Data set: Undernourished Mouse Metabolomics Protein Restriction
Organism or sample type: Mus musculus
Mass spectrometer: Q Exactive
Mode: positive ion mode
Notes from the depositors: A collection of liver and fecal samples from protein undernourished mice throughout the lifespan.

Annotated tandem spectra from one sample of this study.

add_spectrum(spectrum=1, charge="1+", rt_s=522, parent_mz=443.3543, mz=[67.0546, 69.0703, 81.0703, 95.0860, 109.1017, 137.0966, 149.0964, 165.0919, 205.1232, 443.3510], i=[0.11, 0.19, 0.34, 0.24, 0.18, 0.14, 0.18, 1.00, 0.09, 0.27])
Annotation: The ion is C29H47O3+. Estimated probability 1.00.
Assigned peaks: 67.0546 C5H7+; 69.0703 C5H9+; 81.0703 C6H9+; 95.0860 C7H11+; 109.1017 C8H13+; 137.0966 C9H13O+; 149.0964 C10H13O+; 165.0919 C10H13O2+; 205.1232 C13H17O2+; 443.3510 C29H47O3+ precursor
Ranked candidates: 17% 13'-carboxy-alpha-tocopherol, Cc1c(C)c2c(c(C)c1O)CCC(C)(CCCC(C)CCCC(C)CCCC(C)C(=O)O)O2 as [M+H-H2O]+; 6% CC(C)=CCCC(C)=CCCC(C)=CCCC(C)(O)CCc1c(C)c(O)c(C)c(C)c1O as [M+H]+; 4% CC(C=O)=CCCC(C)CCCC(C)CCCC1(C)CCc2c(C)c(O)c(C)c(C)c2O1 as [M+H]+ (in silico); 73% none of these

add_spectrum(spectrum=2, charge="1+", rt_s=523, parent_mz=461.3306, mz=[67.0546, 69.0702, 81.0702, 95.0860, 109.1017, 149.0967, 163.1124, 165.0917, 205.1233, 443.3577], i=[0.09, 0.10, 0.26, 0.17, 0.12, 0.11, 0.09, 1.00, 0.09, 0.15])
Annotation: The ion is C28H45O5+. Estimated probability 0.99.
Assigned peaks: 67.0546 C5H7+; 69.0702 C5H9+; 81.0702 C6H9+; 95.0860 C7H11+; 109.1017 C8H13+; 149.0967 C10H13O+; 163.1124 C11H15O+; 165.0917 C10H13O2+; 205.1233 C13H17O2+
Ranked candidates for C28H44O5 [M+H]+: 10% Cc1c(C)c2c(c(C)c1OC(=O)CCC(=O)O)CCC(C)(CCCC(C)CCCC(C)C)O2; 4% Cc1c(C)c2c(c(C)c1O)CCC(C)(CCCC(C)CCCC(C)CCCC(=O)C(=O)O)O2 (in silico); 4% Cc1c(C)c(C(CC(=O)O)C(=O)O)c(C)c2c1OC(C)(CCCC(C)CCCC(C)C)CC2; 82% none of these

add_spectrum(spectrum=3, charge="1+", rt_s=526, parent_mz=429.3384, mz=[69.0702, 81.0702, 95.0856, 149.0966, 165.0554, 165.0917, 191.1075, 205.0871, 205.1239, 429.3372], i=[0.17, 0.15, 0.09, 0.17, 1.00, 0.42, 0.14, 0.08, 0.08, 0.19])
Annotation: The ion is C28H45O3+. Estimated probability 0.93.
Assigned peaks: 69.0702 C5H9+; 81.0702 C6H9+; 95.0856 C7H11+; 149.0966 C10H13O+; 165.0554 C9H9O3+; 165.0917 C10H13O2+; 191.1075 C12H15O2+; 205.0871 C12H13O3+; 205.1239 C13H17O2+; 429.3372 C28H45O3+ precursor

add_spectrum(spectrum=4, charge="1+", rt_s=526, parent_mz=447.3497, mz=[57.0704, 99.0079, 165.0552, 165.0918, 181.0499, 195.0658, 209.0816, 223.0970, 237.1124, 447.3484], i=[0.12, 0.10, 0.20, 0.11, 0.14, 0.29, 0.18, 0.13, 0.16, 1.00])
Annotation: The ion is C28H47O4+. Estimated probability 0.93.
Assigned peaks: 57.0704 C4H9+; 99.0079 C4H3O3+; 165.0552 C9H9O3+; 165.0918 C10H13O2+; 181.0499 C9H9O4+; 195.0658 C10H11O4+; 209.0816 C11H13O4+; 223.0970 C12H15O4+; 237.1124 C13H17O4+; 447.3484 C28H47O4+ precursor
Ranked candidates for C28H46O4 [M+H]+: 7% CCCCCCCCCCCCCCCCCC1CC(=O)c2c(O)c(C)c(O)c(C)c2O1; 3% CCCCC=CCCCCCCCCCCCCCCCC1=C(O)C(=O)C(C)=C(O)C1=O; 3% CCCCC=CCCCCCCCCCCCCCCCCC1=C(O)C(=O)C=C(O)C1=O (in silico); 87% none of these

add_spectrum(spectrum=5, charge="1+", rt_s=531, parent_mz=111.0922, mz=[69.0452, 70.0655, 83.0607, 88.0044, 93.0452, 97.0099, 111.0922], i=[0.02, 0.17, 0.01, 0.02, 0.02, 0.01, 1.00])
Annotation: The ion is C6H11N2+. Estimated probability 1.00.
Assigned peaks: 69.0452 C3H5N2+ loss of C3H6; 70.0655 C4H8N+ loss of C2H3N; 83.0607 C4H7N2+ loss of C2H4; 111.0922 C6H11N2+ precursor

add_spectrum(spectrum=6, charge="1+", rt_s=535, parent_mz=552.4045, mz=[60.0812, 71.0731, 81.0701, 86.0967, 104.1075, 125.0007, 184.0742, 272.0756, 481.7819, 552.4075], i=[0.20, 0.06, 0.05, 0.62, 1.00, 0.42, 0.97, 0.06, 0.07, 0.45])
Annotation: lysophosphatidylcholine; LPC 20:0; C28H58NO7P; [M+H]+.
Assigned peaks: 60.0812 C3H10N+; 81.0701 C6H9+; 86.0967 C5H12N+; 104.1075 C5H14NO+; 125.0007 C2H6O4P+; 184.0742 C5H15NO4P+; 552.4075 C28H59NO7P+ precursor

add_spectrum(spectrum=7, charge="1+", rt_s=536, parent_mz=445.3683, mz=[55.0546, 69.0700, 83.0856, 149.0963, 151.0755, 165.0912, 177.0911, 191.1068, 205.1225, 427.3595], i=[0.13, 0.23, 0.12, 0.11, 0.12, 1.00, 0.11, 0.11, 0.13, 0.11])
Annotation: The ion is C29H49O3+. Estimated probability 1.00.
Assigned peaks: 55.0546 C4H7+; 69.0700 C5H9+; 83.0856 C6H11+; 149.0963 C10H13O+; 151.0755 C9H11O2+; 165.0912 C10H13O2+; 177.0911 C11H13O2+; 191.1068 C12H15O2+; 205.1225 C13H17O2+; 427.3595 C29H47O2+ loss of H2O

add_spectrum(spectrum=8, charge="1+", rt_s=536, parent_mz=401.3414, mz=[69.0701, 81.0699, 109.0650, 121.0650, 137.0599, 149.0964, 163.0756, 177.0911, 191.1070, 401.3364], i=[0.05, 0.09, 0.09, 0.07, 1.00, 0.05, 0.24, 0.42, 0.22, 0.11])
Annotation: The ion is C27H45O2+. Class: Prenol lipids. Estimated probability 0.99.
Assigned peaks: 69.0701 C5H9+; 81.0699 C6H9+; 109.0650 C7H9O+; 121.0650 C8H9O+; 137.0599 C8H9O2+; 149.0964 C10H13O+; 163.0756 C10H11O2+; 177.0911 C11H13O2+; 191.1070 C12H15O2+
Ranked candidates for C27H44O2 [M+H]+: 30% CC(=CCCC1(C)CCc2cc(O)cc(C)c2O1)CCCC(C)CCCC(C)C; 70% none of these

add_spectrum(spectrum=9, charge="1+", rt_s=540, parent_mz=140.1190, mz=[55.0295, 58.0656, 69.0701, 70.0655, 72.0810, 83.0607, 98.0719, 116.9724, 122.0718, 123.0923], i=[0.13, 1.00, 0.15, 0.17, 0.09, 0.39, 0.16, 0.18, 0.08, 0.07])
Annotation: Likely formula C7H13N3 ([M+H]+, ion C7H14N3+). Estimated probability 0.96.
Assigned peaks: 55.0295 C2H3N2+ loss of C5H11N; 58.0656 C3H8N+ loss of C4H6N2; 69.0701 C5H9+ loss of C2H5N3; 70.0655 C4H8N+ loss of C3H6N2; 72.0810 C4H10N+ loss of C3H4N2; 83.0607 C4H7N2+ loss of C3H7N; 98.0719 C4H8N3+ loss of C3H6; 123.0923 C7H11N2+ loss of NH3
Ranked candidates for C7H13N3 [M+H]+: 23% Triazabicyclodecene, C1CN=C2NCCCN2C1; 77% none of these

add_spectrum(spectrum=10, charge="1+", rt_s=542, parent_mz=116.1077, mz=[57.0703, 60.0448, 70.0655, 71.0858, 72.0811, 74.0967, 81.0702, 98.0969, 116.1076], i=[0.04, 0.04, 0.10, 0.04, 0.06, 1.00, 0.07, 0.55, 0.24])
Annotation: The ion is C6H14NO+. Estimated probability 1.00.
Assigned peaks: 70.0655 C4H8N+ loss of C2H6O; 72.0811 C4H10N+ loss of C2H4O; 74.0967 C4H12N+ loss of C2H2O; 81.0702 C6H9+ loss of H2O + NH3; 98.0969 C6H12N+ loss of H2O; 116.1076 C6H14NO+ precursor

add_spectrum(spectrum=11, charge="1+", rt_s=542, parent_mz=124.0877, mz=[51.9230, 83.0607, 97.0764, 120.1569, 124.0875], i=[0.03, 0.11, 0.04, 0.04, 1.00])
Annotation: The ion is C6H10N3+. Estimated probability 1.00.
Assigned peaks: 83.0607 C4H7N2+ loss of C2H3N; 97.0764 C5H9N2+ loss of HCN; 124.0875 C6H10N3+ precursor

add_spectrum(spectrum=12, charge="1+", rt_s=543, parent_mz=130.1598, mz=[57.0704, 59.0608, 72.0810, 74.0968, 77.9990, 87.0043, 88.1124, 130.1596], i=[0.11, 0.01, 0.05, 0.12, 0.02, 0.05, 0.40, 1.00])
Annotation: The ion is C8H20N+. Class: Organonitrogen compounds. Estimated probability 1.00.
Assigned peaks: 57.0704 C4H9+ loss of C4H11N; 72.0810 C4H10N+ loss of C4H10; 74.0968 C4H12N+ loss of C4H8; 88.1124 C5H14N+ loss of C3H6; 130.1596 C8H20N+ precursor

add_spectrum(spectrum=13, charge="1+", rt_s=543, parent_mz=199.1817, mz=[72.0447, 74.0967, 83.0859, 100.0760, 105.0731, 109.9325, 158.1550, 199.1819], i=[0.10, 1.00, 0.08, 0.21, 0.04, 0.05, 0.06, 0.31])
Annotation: Likely formula C11H22N2O ([M+H]+, ion C11H23N2O+). Estimated probability 0.95.
Assigned peaks: 72.0447 C3H6NO+; 74.0967 C4H12N+; 83.0859 C6H11+; 100.0760 C5H10NO+ loss of C6H13N; 158.1550 C9H20NO+ loss of C2H3N; 199.1819 C11H23N2O+ precursor
Ranked candidates for C11H22N2O [M+H]+: 20% 3-cyclohexyl-1,1-diethylurea, CCN(CC)C(=O)NC1CCCCC1; 80% none of these

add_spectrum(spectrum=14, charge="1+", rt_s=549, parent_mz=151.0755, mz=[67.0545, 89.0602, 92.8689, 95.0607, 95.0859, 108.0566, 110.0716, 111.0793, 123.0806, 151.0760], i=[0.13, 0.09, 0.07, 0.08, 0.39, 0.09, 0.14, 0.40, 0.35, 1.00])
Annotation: The ion is C9H11O2+. Estimated probability 0.92.
Assigned peaks: 67.0545 C5H7+ loss of C4H4O2; 95.0859 C7H11+ loss of C2O2; 108.0566 C7H8O+•; 123.0806 C8H11O+ loss of CO; 151.0760 C9H11O2+ precursor

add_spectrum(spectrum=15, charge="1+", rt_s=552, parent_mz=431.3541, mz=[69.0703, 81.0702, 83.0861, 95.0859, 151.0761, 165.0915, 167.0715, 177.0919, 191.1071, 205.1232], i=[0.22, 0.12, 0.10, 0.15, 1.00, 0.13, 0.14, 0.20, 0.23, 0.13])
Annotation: The ion is C28H47O3+. Estimated probability 1.00.
Assigned peaks: 69.0703 C5H9+; 81.0702 C6H9+; 83.0861 C6H11+; 95.0859 C7H11+; 151.0761 C9H11O2+; 165.0915 C10H13O2+; 167.0715 C9H11O3+; 177.0919 C11H13O2+; 191.1071 C12H15O2+; 205.1232 C13H17O2+

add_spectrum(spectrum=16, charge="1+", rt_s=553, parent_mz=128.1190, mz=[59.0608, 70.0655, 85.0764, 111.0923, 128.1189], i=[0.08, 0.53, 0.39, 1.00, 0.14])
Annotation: The ion is C6H14N3+. Estimated probability 1.00.
Assigned peaks: 59.0608 C2H7N2+ loss of C4H7N; 70.0655 C4H8N+ loss of C2H6N2; 85.0764 C4H9N2+ loss of C2H5N; 111.0923 C6H11N2+ loss of NH3; 128.1189 C6H14N3+ precursor
Ranked candidates for C6H13N3 [M+H]+: 10% 2-(2-methyl-4,5-dihydroimidazol-1-yl)ethanamine, CC1=NCCN1CCN; 90% none of these

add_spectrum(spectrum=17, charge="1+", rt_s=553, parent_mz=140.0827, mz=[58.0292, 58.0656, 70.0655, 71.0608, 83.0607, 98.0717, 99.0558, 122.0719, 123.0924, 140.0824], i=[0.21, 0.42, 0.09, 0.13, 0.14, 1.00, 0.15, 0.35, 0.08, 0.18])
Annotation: Likely formula C6H9N3O ([M+H]+, ion C6H10N3O+). Class: Organonitrogen compounds. Estimated probability 0.93.
Assigned peaks: 58.0292 C2H4NO+ loss of C4H6N2; 58.0656 C3H8N+ loss of C3H2N2O; 70.0655 C4H8N+ loss of C2H2N2O; 71.0608 C3H7N2+ loss of C3H3NO; 83.0607 C4H7N2+ loss of C2H3NO; 98.0717 C4H8N3+ loss of C2H2O; 99.0558 C4H7N2O+ loss of C2H3N; 122.0719 C6H8N3+ loss of H2O; 140.0824 C6H10N3O+ precursor

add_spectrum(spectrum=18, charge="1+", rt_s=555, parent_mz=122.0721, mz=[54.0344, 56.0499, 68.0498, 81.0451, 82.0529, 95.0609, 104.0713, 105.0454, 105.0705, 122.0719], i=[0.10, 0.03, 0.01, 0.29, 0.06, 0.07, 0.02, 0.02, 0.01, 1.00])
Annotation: The ion is C6H8N3+. Estimated probability 1.00. Co-elutes with 17, which gives this ion as a fragment: possibly formed in the source.
Assigned peaks: 54.0344 C3H4N+ loss of C3H4N2; 56.0499 C3H6N+ loss of C3H2N2; 81.0451 C4H5N2+ loss of C2H3N; 95.0609 C5H7N2+ loss of HCN; 105.0454 C6H5N2+ loss of NH3; 122.0719 C6H8N3+ precursor

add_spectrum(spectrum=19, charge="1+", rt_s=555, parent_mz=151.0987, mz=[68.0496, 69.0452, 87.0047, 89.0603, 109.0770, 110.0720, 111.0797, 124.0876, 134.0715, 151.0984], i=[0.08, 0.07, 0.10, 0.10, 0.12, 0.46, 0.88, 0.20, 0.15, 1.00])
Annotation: The ion is C7H11N4+. Estimated probability 1.00.
Assigned peaks: 68.0496 C4H6N+ loss of C3H5N3; 69.0452 C3H5N2+ loss of C4H6N2; 109.0770 C6H9N2+ loss of CH2N2; 110.0720 C5H8N3+ loss of C2H3N; 124.0876 C6H10N3+ loss of HCN; 134.0715 C7H8N3+ loss of NH3; 151.0984 C7H11N4+ precursor

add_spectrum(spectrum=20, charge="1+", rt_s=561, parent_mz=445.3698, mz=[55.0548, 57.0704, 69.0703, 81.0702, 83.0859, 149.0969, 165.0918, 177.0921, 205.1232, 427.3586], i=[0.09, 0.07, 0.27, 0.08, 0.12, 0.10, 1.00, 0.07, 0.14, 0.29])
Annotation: The ion is C29H49O3+. Class: Prenol lipids. Estimated probability 1.00.
Assigned peaks: 55.0548 C4H7+; 57.0704 C4H9+; 69.0703 C5H9+; 81.0702 C6H9+; 83.0859 C6H11+; 149.0969 C10H13O+; 165.0918 C10H13O2+; 177.0921 C11H13O2+; 205.1232 C13H17O2+; 427.3586 C29H47O2+ loss of H2O

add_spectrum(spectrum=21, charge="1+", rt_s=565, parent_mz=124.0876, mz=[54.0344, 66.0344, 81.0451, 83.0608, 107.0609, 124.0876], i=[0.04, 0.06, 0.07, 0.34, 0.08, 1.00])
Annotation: The ion is C6H10N3+. Estimated probability 0.91.
Assigned peaks: 54.0344 C3H4N+ loss of C3H6N2; 66.0344 C4H4N+ loss of C2H6N2; 81.0451 C4H5N2+ loss of C2H5N; 83.0608 C4H7N2+ loss of C2H3N; 107.0609 C6H7N2+ loss of NH3; 124.0876 C6H10N3+ precursor

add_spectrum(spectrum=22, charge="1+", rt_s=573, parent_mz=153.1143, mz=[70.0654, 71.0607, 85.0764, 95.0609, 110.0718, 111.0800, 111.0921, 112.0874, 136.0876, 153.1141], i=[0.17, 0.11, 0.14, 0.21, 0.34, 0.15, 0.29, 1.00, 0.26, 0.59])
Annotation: The ion is C7H13N4+. Estimated probability 0.98.
Assigned peaks: 70.0654 C4H8N+ loss of C3H5N3; 71.0607 C3H7N2+ loss of C4H6N2; 85.0764 C4H9N2+ loss of C3H4N2; 95.0609 C5H7N2+ loss of C2H6N2; 110.0718 C5H8N3+ loss of C2H5N; 111.0921 C6H11N2+ loss of CH2N2; 112.0874 C5H10N3+ loss of C2H3N; 136.0876 C7H10N3+ loss of NH3; 153.1141 C7H13N4+ precursor

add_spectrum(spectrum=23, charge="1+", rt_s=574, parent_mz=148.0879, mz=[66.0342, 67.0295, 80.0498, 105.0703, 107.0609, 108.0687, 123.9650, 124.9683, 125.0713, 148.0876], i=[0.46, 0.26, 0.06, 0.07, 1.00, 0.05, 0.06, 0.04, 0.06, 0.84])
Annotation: The ion is C8H10N3+. Estimated probability 1.00.
Assigned peaks: 66.0342 C4H4N+ loss of C4H6N2; 67.0295 C3H3N2+ loss of C5H7N; 80.0498 C5H6N+ loss of C3H4N2; 107.0609 C6H7N2+ loss of C2H3N; 148.0876 C8H10N3+ precursor

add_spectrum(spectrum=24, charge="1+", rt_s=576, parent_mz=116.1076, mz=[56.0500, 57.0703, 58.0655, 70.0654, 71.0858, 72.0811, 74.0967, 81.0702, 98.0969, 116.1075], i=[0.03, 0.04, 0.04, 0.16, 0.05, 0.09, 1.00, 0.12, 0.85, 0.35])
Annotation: The ion is C6H14NO+. Estimated probability 1.00.
Assigned peaks: 70.0654 C4H8N+ loss of C2H6O; 71.0858 C5H11+ loss of CH3NO; 72.0811 C4H10N+ loss of C2H4O; 74.0967 C4H12N+ loss of C2H2O; 81.0702 C6H9+ loss of H2O + NH3; 98.0969 C6H12N+ loss of H2O; 116.1075 C6H14NO+ precursor

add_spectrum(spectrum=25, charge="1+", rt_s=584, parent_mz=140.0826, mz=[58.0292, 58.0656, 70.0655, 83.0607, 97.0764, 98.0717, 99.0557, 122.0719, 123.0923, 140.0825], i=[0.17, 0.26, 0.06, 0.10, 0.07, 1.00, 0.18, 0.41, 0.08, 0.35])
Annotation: Likely formula C6H9N3O ([M+H]+, ion C6H10N3O+). Estimated probability 0.94.
Assigned peaks: 58.0292 C2H4NO+ loss of C4H6N2; 58.0656 C3H8N+ loss of C3H2N2O; 70.0655 C4H8N+ loss of C2H2N2O; 83.0607 C4H7N2+ loss of C2H3NO; 97.0764 C5H9N2+ loss of HNCO; 98.0717 C4H8N3+ loss of C2H2O; 99.0557 C4H7N2O+ loss of C2H3N; 122.0719 C6H8N3+ loss of H2O; 140.0825 C6H10N3O+ precursor

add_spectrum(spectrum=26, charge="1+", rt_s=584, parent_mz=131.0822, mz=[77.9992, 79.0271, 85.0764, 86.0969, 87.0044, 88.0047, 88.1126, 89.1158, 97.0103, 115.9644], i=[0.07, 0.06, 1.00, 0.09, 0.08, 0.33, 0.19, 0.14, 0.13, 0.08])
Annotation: Likely formula C5H10N2O2 ([M+H]+, ion C5H11N2O2+). Estimated probability 0.92.
Assigned peaks: 85.0764 C4H9N2+ loss of CH2O2
Ranked candidates for C5H10N2O2 [M+H]+: 15% O=C(O)C1CCCNN1; 10% 1-amino-l-proline, NN1CCCC1C(=O)O; 8% piperazine-2-carboxylic acid, O=C(O)C1CNCCN1; 67% none of these

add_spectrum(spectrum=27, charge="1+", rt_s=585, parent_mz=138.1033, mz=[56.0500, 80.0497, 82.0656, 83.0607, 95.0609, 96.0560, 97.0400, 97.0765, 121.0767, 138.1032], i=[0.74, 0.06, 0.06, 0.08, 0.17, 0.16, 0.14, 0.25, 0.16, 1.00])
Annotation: The ion is C7H12N3+. Estimated probability 1.00.
Assigned peaks: 56.0500 C3H6N+ loss of C4H6N2; 80.0497 C5H6N+ loss of C2H6N2; 82.0656 C5H8N+ loss of C2H4N2; 83.0607 C4H7N2+ loss of C3H5N; 95.0609 C5H7N2+ loss of C2H5N; 96.0560 C4H6N3+ loss of C3H6; 97.0765 C5H9N2+ loss of C2H3N; 121.0767 C7H9N2+ loss of NH3; 138.1032 C7H12N3+ precursor

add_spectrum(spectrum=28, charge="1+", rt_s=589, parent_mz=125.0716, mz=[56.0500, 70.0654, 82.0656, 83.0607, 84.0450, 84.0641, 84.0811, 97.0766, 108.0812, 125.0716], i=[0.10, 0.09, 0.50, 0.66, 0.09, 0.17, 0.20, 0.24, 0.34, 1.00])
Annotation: The ion is C6H9N2O+. Estimated probability 0.98.
Assigned peaks: 56.0500 C3H6N+ loss of C3H3NO; 70.0654 C4H8N+ loss of C2HNO; 82.0656 C5H8N+ loss of HNCO; 83.0607 C4H7N2+ loss of C2H2O; 84.0450 C4H6NO+ loss of C2H3N; 97.0766 C5H9N2+ loss of CO; 125.0716 C6H9N2O+ precursor

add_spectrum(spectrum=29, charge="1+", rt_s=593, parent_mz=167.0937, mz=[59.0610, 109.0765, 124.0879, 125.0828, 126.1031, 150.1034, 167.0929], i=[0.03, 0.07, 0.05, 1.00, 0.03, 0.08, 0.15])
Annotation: Likely formula C7H10N4O ([M+H]+, ion C7H11N4O+). Class: Organonitrogen compounds. Estimated probability 0.94.
Assigned peaks: 109.0765 C6H9N2+ loss of CH2N2O; 124.0879 C6H10N3+ loss of HNCO; 125.0828 C5H9N4+ loss of C2H2O; 167.0929 C7H11N4O+ precursor
Ranked candidates for C7H10N4O [M+H]+: 6% CC(=O)Nc1nc(C)nc(C)n1 (in silico); 5% CC(=O)Nc1nnc(C)c(C)n1 (in silico); 4% N-[6-(methylamino)pyrimidin-4-yl]acetamide, CNc1cc(NC(C)=O)ncn1; 85% none of these

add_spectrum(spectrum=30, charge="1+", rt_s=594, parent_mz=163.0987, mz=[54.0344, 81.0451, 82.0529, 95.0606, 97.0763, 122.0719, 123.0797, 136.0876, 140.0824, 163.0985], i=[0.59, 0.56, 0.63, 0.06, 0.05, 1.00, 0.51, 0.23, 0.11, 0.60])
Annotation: The ion is C8H11N4+. Estimated probability 0.92.
Assigned peaks: 54.0344 C3H4N+; 81.0451 C4H5N2+ loss of C4H6N2; 95.0606 C5H7N2+ loss of C3H4N2; 97.0763 C5H9N2+ loss of C3H2N2; 122.0719 C6H8N3+ loss of C2H3N; 123.0797 C6H9N3+•; 136.0876 C7H10N3+ loss of HCN; 163.0985 C8H11N4+ precursor

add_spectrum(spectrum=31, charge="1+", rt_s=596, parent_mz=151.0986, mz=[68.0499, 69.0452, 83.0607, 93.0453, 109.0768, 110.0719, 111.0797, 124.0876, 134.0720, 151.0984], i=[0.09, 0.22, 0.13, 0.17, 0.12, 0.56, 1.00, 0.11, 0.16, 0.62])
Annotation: The ion is C7H11N4+. Estimated probability 1.00.
Assigned peaks: 68.0499 C4H6N+ loss of C3H5N3; 69.0452 C3H5N2+ loss of C4H6N2; 83.0607 C4H7N2+ loss of C3H4N2; 93.0453 C5H5N2+ loss of C2H6N2; 109.0768 C6H9N2+ loss of CH2N2; 110.0719 C5H8N3+ loss of C2H3N; 124.0876 C6H10N3+ loss of HCN; 134.0720 C7H8N3+ loss of NH3; 151.0984 C7H11N4+ precursor

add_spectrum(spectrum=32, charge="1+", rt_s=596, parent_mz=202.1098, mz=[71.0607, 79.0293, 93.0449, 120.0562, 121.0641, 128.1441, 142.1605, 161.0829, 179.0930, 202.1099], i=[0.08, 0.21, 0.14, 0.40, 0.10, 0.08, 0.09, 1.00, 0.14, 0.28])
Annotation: The ion is C10H12N5+. Estimated probability 1.00.
Assigned peaks: 71.0607 C3H7N2+; 79.0293 C4H3N2+; 93.0449 C5H5N2+; 120.0562 C6H6N3+ loss of C4H6N2; 161.0829 C8H9N4+ loss of C2H3N; 202.1099 C10H12N5+ precursor

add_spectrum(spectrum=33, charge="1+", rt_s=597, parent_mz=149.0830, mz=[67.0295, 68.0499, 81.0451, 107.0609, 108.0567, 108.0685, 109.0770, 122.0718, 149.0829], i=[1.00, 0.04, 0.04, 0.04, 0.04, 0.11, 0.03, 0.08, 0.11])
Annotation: The ion is C7H9N4+. Estimated probability 1.00.
Assigned peaks: 67.0295 C3H3N2+ loss of C4H6N2; 81.0451 C4H5N2+ loss of C3H4N2; 107.0609 C6H7N2+ loss of CH2N2; 108.0685 C6H8N2+•; 122.0718 C6H8N3+ loss of HCN; 149.0829 C7H9N4+ precursor
Ranked candidates for C7H8N4 [M+H]+: 44% (2,6-dimethylpyrimidin-4-yl)cyanamide, Cc1cc(NC#N)nc(C)n1; 12% (4,6-Dimethylpyrimidin-2-yl)cyanamide, Cc1cc(C)nc(NC#N)n1; 9% 5,7-dimethyl-[1,2,4]triazolo[1,5-a]pyrimidine, Cc1cc(C)n2ncnc2n1; 35% none of these
